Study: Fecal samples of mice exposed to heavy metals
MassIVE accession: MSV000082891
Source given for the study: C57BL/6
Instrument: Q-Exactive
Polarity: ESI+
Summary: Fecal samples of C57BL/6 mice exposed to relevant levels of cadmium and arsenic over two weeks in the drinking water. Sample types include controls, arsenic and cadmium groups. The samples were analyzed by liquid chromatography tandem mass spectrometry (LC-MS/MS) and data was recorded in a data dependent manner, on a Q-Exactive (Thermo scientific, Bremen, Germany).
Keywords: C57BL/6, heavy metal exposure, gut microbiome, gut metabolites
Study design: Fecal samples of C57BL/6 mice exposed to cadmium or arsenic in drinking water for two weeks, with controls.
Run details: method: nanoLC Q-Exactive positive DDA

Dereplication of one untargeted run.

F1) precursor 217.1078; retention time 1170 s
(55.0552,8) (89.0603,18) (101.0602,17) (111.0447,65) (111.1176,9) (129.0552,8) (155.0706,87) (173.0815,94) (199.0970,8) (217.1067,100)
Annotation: Unknown.

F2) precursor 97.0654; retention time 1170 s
(54.9738,5) (55.0191,7)(C3H3O+ loss of C3H6) (55.0553,13)(C4H7+ loss of C2H2O) (69.0345,27)(C4H5O+ loss of C2H4) (69.0708,10)(C5H9+ loss of CO) (70.0298,6) (79.0551,12)(C6H7+ loss of H2O) (82.0868,6) (97.0654,100)(C6H9O+ precursor)
Annotation: The ion is C6H9O+. (p = 1.00)

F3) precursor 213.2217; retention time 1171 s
(57.0709,28)(C4H9+ loss of C10H20O) (69.0709,100)(C5H9+ loss of C9H20O) (83.0867,89)(C6H11+ loss of C8H18O) (95.0864,31)(C7H11+ loss of C7H18O) (97.1021,35)(C7H13+ loss of C7H16O) (107.0865,32) (109.0652,28) (111.0813,34) (135.0807,23) (195.1393,37)
Annotation: C14H29O+; most likely C14H28O as [M+H]+. No structure assigned. (p = 0.90)

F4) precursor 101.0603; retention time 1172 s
(55.0552,86)(C4H7+ loss of CH2O2) (59.0200,3) (59.0501,41)(C3H7O+ loss of C2H2O) (59.0612,8) (60.0453,30) (60.9866,3) (83.0499,100)(C5H7O+ loss of H2O) (101.0604,40)(C5H9O2+ precursor)
Annotation: C5H9O2+; most likely C5H8O2 as [M+H]+. No structure assigned. (p = 1.00).
Ranked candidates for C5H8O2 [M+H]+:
- Gamma-Valerolactone, CC1CCC(=O)O1: 27%
- 4-ethyloxetan-2-one, CCC1CC(=O)O1: 4%
- 5-valerolactone, O=C1CCCCO1: 4%
- pent-2-enoic acid, CCC=CC(=O)O: 4%
- not listed: 61%

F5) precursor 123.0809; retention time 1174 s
(67.0552,11)(C5H7+ loss of C3H4O) (79.0188,6)(C5H3O+ loss of C3H8) (79.0549,29)(C6H7+ loss of C2H4O) (81.0708,37)(C6H9+ loss of C2H2O) (95.0498,24)(C6H7O+ loss of C2H4) (95.0862,19)(C7H11+ loss of CO) (105.9879,4) (123.0810,100)(C8H11O+ precursor)
Annotation: C8H11O+; most likely C8H10O as [M+H]+. No structure assigned. (p = 0.99).
Ranked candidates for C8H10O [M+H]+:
- 4-Ethylphenol, CCc1ccc(O)cc1: 7%
- 1-Phenylethanol, CC(O)c1ccccc1: 7%
- 2-Ethylphenol, CCc1ccccc1O: 4%
- 2-Methylbenzyl alcohol, Cc1ccccc1CO: 3%
- not listed: 79%

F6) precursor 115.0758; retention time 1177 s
(55.0552,16)(C4H7+ loss of C2H4O2) (57.0344,8)(C3H5O+ loss of C3H6O) (69.0708,100)(C5H9+ loss of CH2O2) (73.0657,15)(C4H9O+ loss of C2H2O) (75.0269,24) (79.0552,4)(C6H7+ loss of 2 H2O) (93.0373,16) (97.0291,4) (97.0655,52)(C6H9O+ loss of H2O) (115.0758,17)(C6H11O2+ precursor)
Annotation: C6H11O2+; most likely C6H10O2 as [M+H]+. No structure assigned. (p = 0.98).
Ranked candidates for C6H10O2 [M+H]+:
- hex-4-enoic acid, CC=CCCC(=O)O: 7%
- 4-methyl-4-pentenoic acid, C=C(C)CCC(=O)O: 5%
- Hexane-2,5-dione, CC(=O)CCC(C)=O: 5%
- not listed: 83%

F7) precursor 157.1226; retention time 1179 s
(55.0551,29)(C4H7+ loss of C5H10O2) (69.0708,100)(C5H9+ loss of C4H8O2) (81.0707,20)(C6H9+ loss of C3H8O2) (93.0705,26)(C7H9+ loss of C2H8O2) (95.0862,27)(C7H11+ loss of C2H6O2) (97.0655,54)(C6H9O+ loss of C3H8O) (97.1021,21)(C7H13+ loss of C2H4O2) (111.0813,29)(C7H11O+ loss of C2H6O) (121.1015,21)(C9H13+ loss of 2 H2O) (139.1120,26)(C9H15O+ loss of H2O)
Annotation: C9H17O2+; most likely C9H16O2 as [M+H]+. No structure assigned. Class: Lactones. (p = 0.93).
Ranked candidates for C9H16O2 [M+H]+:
- Hept-trans-2-en-1-yl acetate, CCCCC=CCOC(C)=O: 3%
- hex-2-en-1-yl propanoate, CCCC=CCOC(=O)CC: 3%
- Delta-nonalactone, CCCCC1CCCC(=O)O1: 3%
- Allyl hexanoate, C=CCOC(=O)CCCCC: 3%
- not listed: 88%

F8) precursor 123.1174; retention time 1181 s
(66.0807,13) (67.0551,28)(C5H7+ loss of C4H8) (79.0550,80)(C6H7+ loss of C3H8) (81.0706,100)(C6H9+ loss of C3H6) (95.0499,52) (95.0862,33)(C7H11+ loss of C2H4) (107.8597,14) (123.1169,30)(C9H15+ precursor)
Annotation: The ion is C9H15+. (p = 1.00)

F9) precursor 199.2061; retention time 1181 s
(55.0551,13)(C4H7+ loss of C9H20O) (57.0709,8)(C4H9+ loss of C9H18O) (69.0708,100)(C5H9+ loss of C8H18O) (83.0864,14)(C6H11+ loss of C7H16O) (93.0701,7) (95.0863,7)(C7H11+ loss of C6H16O) (97.1019,34)(C7H13+ loss of C6H14O) (111.1172,81)(C8H15+ loss of C5H12O) (123.0803,12) (139.0747,8)
Annotation: C13H27O+; most likely C13H26O as [M+H]+. No structure assigned. (p = 0.95)

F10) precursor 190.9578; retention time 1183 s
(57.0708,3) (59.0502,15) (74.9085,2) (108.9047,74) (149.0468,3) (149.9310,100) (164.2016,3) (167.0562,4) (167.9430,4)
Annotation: No annotation.

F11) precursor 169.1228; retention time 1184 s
(81.0708,29)(C6H9+ loss of C4H8O2) (107.0860,36)(C8H11+ loss of C2H6O2) (109.0654,100)(C7H9O+ loss of C3H8O) (109.1018,22)(C8H13+ loss of C2H4O2) (111.0445,11)(C6H7O2+ loss of C4H10) (123.0807,48)(C8H11O+ loss of C2H6O) (123.1174,12)(C9H15+ loss of CH2O2) (127.0760,11)(C7H11O2+ loss of C3H6) (151.0754,11) (151.1120,14)(C10H15O+ loss of H2O)
Annotation: The ion is C10H17O2+. (p = 1.00)

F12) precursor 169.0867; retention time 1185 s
(81.0705,45)(C6H9+ loss of C3H4O3) (93.0706,11)(C7H9+ loss of C2H4O3) (95.0863,14)(C7H11+ loss of C2H2O3) (107.0861,50)(C8H11+ loss of CH2O3) (109.0654,100)(C7H9O+ loss of C2H4O2) (109.1018,11) (111.0446,27)(C6H7O2+ loss of C3H6O) (123.0805,50)(C8H11O+ loss of CH2O2) (123.1173,26) (169.0862,30)(C9H13O3+ precursor)
Annotation: C9H13O3+; most likely C9H12O3 as [M+H]+. No structure assigned. (p = 0.75)

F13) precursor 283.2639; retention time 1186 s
(57.0709,57)(C4H9+) (69.0708,63)(C5H9+) (71.0865,40)(C5H11+) (81.0707,68)(C6H9+) (83.0863,57)(C6H11+) (95.0862,100)(C7H11+ loss of C11H24O2) (97.1019,38)(C7H13+ loss of C11H22O2) (101.0602,35)(C5H9O2+ loss of C13H26) (109.1018,58)(C8H13+ loss of C10H22O2) (283.2635,68)(C18H35O2+ precursor)
Annotation: C18H35O2+; most likely C18H34O2 as [M+H]+. No structure assigned. (p = 0.81)

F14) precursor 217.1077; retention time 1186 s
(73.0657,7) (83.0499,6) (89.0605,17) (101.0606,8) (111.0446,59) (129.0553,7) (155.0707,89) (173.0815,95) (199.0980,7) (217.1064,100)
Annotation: No confident match or formula.

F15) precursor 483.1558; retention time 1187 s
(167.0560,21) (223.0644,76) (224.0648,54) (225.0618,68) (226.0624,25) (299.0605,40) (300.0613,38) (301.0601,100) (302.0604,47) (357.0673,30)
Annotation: Unassigned.

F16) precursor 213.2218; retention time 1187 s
(55.0553,23)(C4H7+ loss of C10H22O) (57.0709,48)(C4H9+ loss of C10H20O) (69.0708,100)(C5H9+ loss of C9H20O) (81.0708,13)(C6H9+ loss of C8H20O) (83.0863,75)(C6H11+ loss of C8H18O) (95.0862,19)(C7H11+ loss of C7H18O) (97.1021,61)(C7H13+ loss of C7H16O) (107.0865,20) (153.0904,14) (195.1382,21)
Annotation: C14H29O+; most likely C14H28O as [M+H]+. No structure assigned. (p = 0.92)

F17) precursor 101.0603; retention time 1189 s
(55.0553,100)(C4H7+ loss of CH2O2) (59.0502,42)(C3H7O+ loss of C2H2O) (59.0613,8) (60.0453,43) (73.9933,5) (83.0500,74)(C5H7O+ loss of H2O) (101.0604,37)(C5H9O2+ precursor)
Annotation: C5H9O2+; most likely C5H8O2 as [M+H]+. No structure assigned. (p = 0.99).
Ranked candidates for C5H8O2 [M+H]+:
- Gamma-Valerolactone, CC1CCC(=O)O1: 27%
- 4-ethyloxetan-2-one, CCC1CC(=O)O1: 4%
- 5-valerolactone, O=C1CCCCO1: 4%
- pent-2-enoic acid, CCC=CC(=O)O: 4%
- not listed: 61%

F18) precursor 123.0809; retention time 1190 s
(67.0552,8)(C5H7+ loss of C3H4O) (79.0551,25)(C6H7+ loss of C2H4O) (81.0707,45)(C6H9+ loss of C2H2O) (95.0500,23)(C6H7O+ loss of C2H4) (95.0862,13)(C7H11+ loss of CO) (123.0809,100)(C8H11O+ precursor)
Annotation: The ion is C8H11O+. (p = 1.00)

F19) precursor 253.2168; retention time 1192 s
(57.0709,44)(C4H9+ loss of C12H20O2) (69.0707,100)(C5H9+ loss of C11H20O2) (71.0864,26)(C5H11+ loss of C11H18O2) (81.0709,28)(C6H9+ loss of C10H20O2) (83.0863,34)(C6H11+ loss of C10H18O2) (95.0862,59)(C7H11+ loss of C9H18O2) (97.1020,55)(C7H13+ loss of C9H16O2) (107.0861,37)(C8H11+ loss of C8H18O2) (109.1015,95)(C8H13+ loss of C8H16O2) (123.1176,53)(C9H15+ loss of C7H14O2)
Annotation: The ion is C16H29O2+. (p = 1.00)

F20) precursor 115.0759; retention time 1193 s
(55.0551,16)(C4H7+ loss of C2H4O2) (59.0500,10)(C3H7O+ loss of C3H4O) (69.0708,100)(C5H9+ loss of CH2O2) (73.0657,11)(C4H9O+ loss of C2H2O) (75.0268,27) (76.9844,4) (79.0550,4)(C6H7+ loss of 2 H2O) (93.0374,24) (97.0656,43)(C6H9O+ loss of H2O) (115.0760,24)(C6H11O2+ precursor)
Annotation: The ion is C6H11O2+. (p = 1.00)

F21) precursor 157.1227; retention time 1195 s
(55.0552,20)(C4H7+ loss of C5H10O2) (69.0708,98)(C5H9+ loss of C4H8O2) (83.0862,29)(C6H11+ loss of C3H6O2) (93.0706,20)(C7H9+ loss of C2H8O2) (95.0859,31)(C7H11+ loss of C2H6O2) (97.0654,100)(C6H9O+ loss of C3H8O) (97.1018,43)(C7H13+ loss of C2H4O2) (111.0813,28)(C7H11O+ loss of C2H6O) (139.0764,22) (139.1121,34)(C9H15O+ loss of H2O)
Annotation: C9H17O2+; most likely C9H16O2 as [M+H]+. No structure assigned. Class: Lactones. (p = 0.93).
Ranked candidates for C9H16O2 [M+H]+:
- Hept-trans-2-en-1-yl acetate, CCCCC=CCOC(C)=O: 3%
- hex-2-en-1-yl propanoate, CCCC=CCOC(=O)CC: 3%
- Delta-nonalactone, CCCCC1CCCC(=O)O1: 3%
- Allyl hexanoate, C=CCOC(=O)CCCCC: 3%
- not listed: 88%

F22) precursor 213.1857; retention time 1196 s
(57.0708,32)(C4H9+ loss of C9H16O2) (69.0709,100)(C5H9+ loss of C8H16O2) (83.0864,86)(C6H11+ loss of C7H14O2) (97.0653,31)(C6H9O+ loss of C7H16O) (97.1020,76)(C7H13+ loss of C6H12O2) (109.0651,20)(C7H9O+ loss of C6H16O) (109.1017,25)(C8H13+ loss of C5H12O2) (111.1174,27)(C8H15+ loss of C5H10O2) (115.0760,22)(C6H11O2+ loss of C7H14) (213.1856,30)(C13H25O2+ precursor)
Annotation: C13H25O2+; most likely C13H24O2 as [M+H]+. No structure assigned. (p = 0.95).
Ranked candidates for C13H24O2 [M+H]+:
- 5Z-Undecenyl acetate, CCCCCC=CCCCCOC(C)=O: 12%
- citronellyl propionate, CCC(=O)OCCC(C)CCC=C(C)C: 3%
- not listed: 85%

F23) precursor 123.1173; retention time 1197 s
(67.0553,31)(C5H7+ loss of C4H8) (79.0548,41)(C6H7+ loss of C3H8) (81.0707,100)(C6H9+ loss of C3H6) (95.0497,38) (118.0754,19) (123.1173,39)(C9H15+ precursor)
Annotation: The ion is C9H15+. (p = 1.00)

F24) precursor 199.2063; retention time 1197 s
(55.0552,8)(C4H7+ loss of C9H20O) (57.0709,3) (69.0708,96)(C5H9+ loss of C8H18O) (71.0500,3) (83.0863,9)(C6H11+ loss of C7H16O) (97.1019,3) (111.1174,100)(C8H15+ loss of C5H12O) (123.0809,5) (181.0867,2) (181.1229,2)
Annotation: C13H27O+; most likely C13H26O as [M+H]+. No structure assigned. (p = 0.95)

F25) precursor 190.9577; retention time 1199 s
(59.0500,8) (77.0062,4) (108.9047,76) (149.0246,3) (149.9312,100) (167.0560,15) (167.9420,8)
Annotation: No confident match or formula.

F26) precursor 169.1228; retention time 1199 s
(57.0708,28)(C4H9+ loss of C6H8O2) (81.0708,40)(C6H9+ loss of C4H8O2) (93.0704,15)(C7H9+ loss of C3H8O2) (107.0860,37)(C8H11+ loss of C2H6O2) (109.0654,100)(C7H9O+ loss of C3H8O) (109.1018,16)(C8H13+ loss of C2H4O2) (111.0445,38)(C6H7O2+ loss of C4H10) (123.0809,44)(C8H11O+ loss of C2H6O) (123.1176,14)(C9H15+ loss of CH2O2) (169.1228,10)(C10H17O2+ precursor)
Annotation: The ion is C10H17O2+. (p = 1.00)
